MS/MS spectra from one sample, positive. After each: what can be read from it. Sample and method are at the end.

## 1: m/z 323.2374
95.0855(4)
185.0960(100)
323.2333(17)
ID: Ion formula probably C23H31O+. Retention time: 8.3 min.
Peak formulas, by exact mass: 185.0960 C13H13O+ loss of C10H18 | 95.0855 C7H11+

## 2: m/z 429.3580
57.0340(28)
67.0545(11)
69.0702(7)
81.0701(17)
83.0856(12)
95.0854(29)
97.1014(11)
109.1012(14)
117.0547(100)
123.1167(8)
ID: Ion C25H49O5+, likely [M+H]+ of C25H48O5; structure open. Retention time: 7.5 min.
Peak formulas, by exact mass: 123.1167 C9H15+ | 117.0547 C5H9O3+ | 109.1012 C8H13+ | 97.1014 C7H13+ | 95.0854 C7H11+ | 83.0856 C6H11+ | 81.0701 C6H9+ | 69.0702 C5H9+ | 67.0545 C5H7+ | 57.0340 C3H5O+

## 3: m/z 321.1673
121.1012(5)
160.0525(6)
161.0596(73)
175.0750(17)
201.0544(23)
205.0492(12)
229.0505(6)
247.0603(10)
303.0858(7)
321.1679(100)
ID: Composition C16H26NaO5+; not identified further. This ion alone may not settle the call. Retention time: 4.5 min.
Peak formulas, by exact mass: 321.1679 C16H26NaO5+ precursor | 175.0750 C11H11O2+ loss of C5H15NaO3 | 161.0596 C10H9O2+ loss of C6H17NaO3 | 121.1012 C9H13+

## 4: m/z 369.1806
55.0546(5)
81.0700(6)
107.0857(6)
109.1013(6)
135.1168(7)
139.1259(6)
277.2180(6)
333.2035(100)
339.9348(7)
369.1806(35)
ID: Ion C18H31ClNaO4+, likely [M+Na]+ of C18H31ClO4; structure open. Retention time: 5.8 min.
Peak formulas, by exact mass: 369.1806 C18H31ClNaO4+ precursor | 333.2035 C18H30NaO4+ loss of HCl | 135.1168 C10H15+ | 109.1013 C8H13+ | 107.0857 C8H11+ | 81.0700 C6H9+ | 55.0546 C4H7+

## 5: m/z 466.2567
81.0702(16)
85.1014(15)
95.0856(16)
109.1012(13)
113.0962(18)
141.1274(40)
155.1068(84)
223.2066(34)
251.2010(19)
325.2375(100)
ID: Composition C21H41NO8P+; not identified further. Likely class: Glycerophospholipids. Retention time: 4.7 min.
Peak formulas, by exact mass: 325.2375 C19H33O4+ loss of C2H8NO4P | 251.2010 C16H27O2+ | 223.2066 C15H27O+ | 155.1068 C9H15O2+ | 141.1274 C9H17O+ | 113.0962 C7H13O+ | 109.1012 C8H13+ | 95.0856 C7H11+ | 85.1014 C6H13+ | 81.0702 C6H9+

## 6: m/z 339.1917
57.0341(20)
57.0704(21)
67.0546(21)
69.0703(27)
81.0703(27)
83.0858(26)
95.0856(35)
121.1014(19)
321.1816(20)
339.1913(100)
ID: Level 4: C17H27N2O5+. Retention time: 6.0 min.
Peak formulas, by exact mass: 339.1913 C17H27N2O5+ precursor | 321.1816 C17H25N2O4+ loss of H2O | 121.1014 C9H13+ | 95.0856 C7H11+ | 83.0858 C6H11+ | 81.0703 C6H9+ | 69.0703 C5H9+ | 67.0546 C5H7+ | 57.0704 C4H9+ | 57.0341 C3H5O+

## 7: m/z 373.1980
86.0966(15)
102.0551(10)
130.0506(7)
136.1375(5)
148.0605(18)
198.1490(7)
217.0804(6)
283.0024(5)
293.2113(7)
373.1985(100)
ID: Ion C17H29N2O7+, likely [M+H]+ of C17H28N2O7; structure open. Likely class: Carboxylic acids and derivatives. Retention time: 4.2 min.
Peak formulas, by exact mass: 373.1985 C17H29N2O7+ precursor | 198.1490 C11H20NO2+ loss of C6H9NO5 | 148.0605 C5H10NO4+ | 130.0506 C5H8NO3+ | 102.0551 C4H8NO2+ | 86.0966 C5H12N+

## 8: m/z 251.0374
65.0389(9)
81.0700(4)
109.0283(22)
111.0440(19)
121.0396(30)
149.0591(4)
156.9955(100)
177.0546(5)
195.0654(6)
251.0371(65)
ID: Neutral formula C12H10O4S ([M+H]+); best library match Bisphenol S, SMILES O=S(=O)(c1ccc(O)cc1)c1ccc(O)cc1. Regioisomers cannot be ruled out by MS2. (Benzenoids / Benzene and substituted derivatives). Retention time: 3.4 min.
Peak formulas, by exact mass: 251.0371 C12H11O4S+ precursor | 156.9955 C6H5O3S+ from *S(=O)(=O)c1ccc(O)cc1 | 111.0440 C6H7O2+ loss of C6H4O2S | 109.0283 C6H5O2+ loss of C6H6O2S | 65.0389 C5H5+ loss of C7H6O4S

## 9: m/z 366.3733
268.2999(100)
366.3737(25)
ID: Composition C24H48NO+; not identified further. Retention time: 7.6 min.
Peak formulas, by exact mass: 366.3737 C24H48NO+ precursor | 268.2999 C18H38N+ loss of C6H10O

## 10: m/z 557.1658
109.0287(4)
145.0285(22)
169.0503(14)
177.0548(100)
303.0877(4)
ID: Composition C28H29O12+; not identified further. Likely class: Cinnamic acids and derivatives. Retention time: 4.8 min.
Peak formulas, by exact mass: 177.0548 C10H9O3+ | 169.0503 C8H9O4+ | 145.0285 C9H5O2+ | 109.0287 C6H5O2+

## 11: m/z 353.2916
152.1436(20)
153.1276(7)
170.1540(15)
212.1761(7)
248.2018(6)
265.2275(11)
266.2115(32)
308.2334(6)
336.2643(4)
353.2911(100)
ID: Composition C19H37N4O2+; not identified further. Likely class: Carboxylic acids and derivatives. Retention time: 4.3 min.
Peak formulas, by exact mass: 353.2911 C19H37N4O2+ precursor | 336.2643 C19H34N3O2+ loss of NH3 | 308.2334 C17H30N3O2+ loss of C2H7N | 266.2115 C16H28NO2+ loss of C3H9N3 | 265.2275 C16H29N2O+ loss of C3H8N2O | 248.2018 C16H26NO+ loss of C3H11N3O | 212.1761 C11H22N3O+ loss of C8H15NO | 170.1540 C10H20NO+ loss of C9H17N3O | 153.1276 C10H17O+ | 152.1436 C10H18N+

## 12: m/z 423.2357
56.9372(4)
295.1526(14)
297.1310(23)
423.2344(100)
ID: Composition C21H36NaO7+; not identified further. Retention time: 4.8 min.
Peak formulas, by exact mass: 423.2344 C21H36NaO7+ precursor | 297.1310 C13H22NaO6+ loss of C8H14O | 295.1526 C14H24NaO5+ loss of C7H12O2

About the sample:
Source given for the study: environmental samples
Mass spectrometer: Q Exactive
Preparation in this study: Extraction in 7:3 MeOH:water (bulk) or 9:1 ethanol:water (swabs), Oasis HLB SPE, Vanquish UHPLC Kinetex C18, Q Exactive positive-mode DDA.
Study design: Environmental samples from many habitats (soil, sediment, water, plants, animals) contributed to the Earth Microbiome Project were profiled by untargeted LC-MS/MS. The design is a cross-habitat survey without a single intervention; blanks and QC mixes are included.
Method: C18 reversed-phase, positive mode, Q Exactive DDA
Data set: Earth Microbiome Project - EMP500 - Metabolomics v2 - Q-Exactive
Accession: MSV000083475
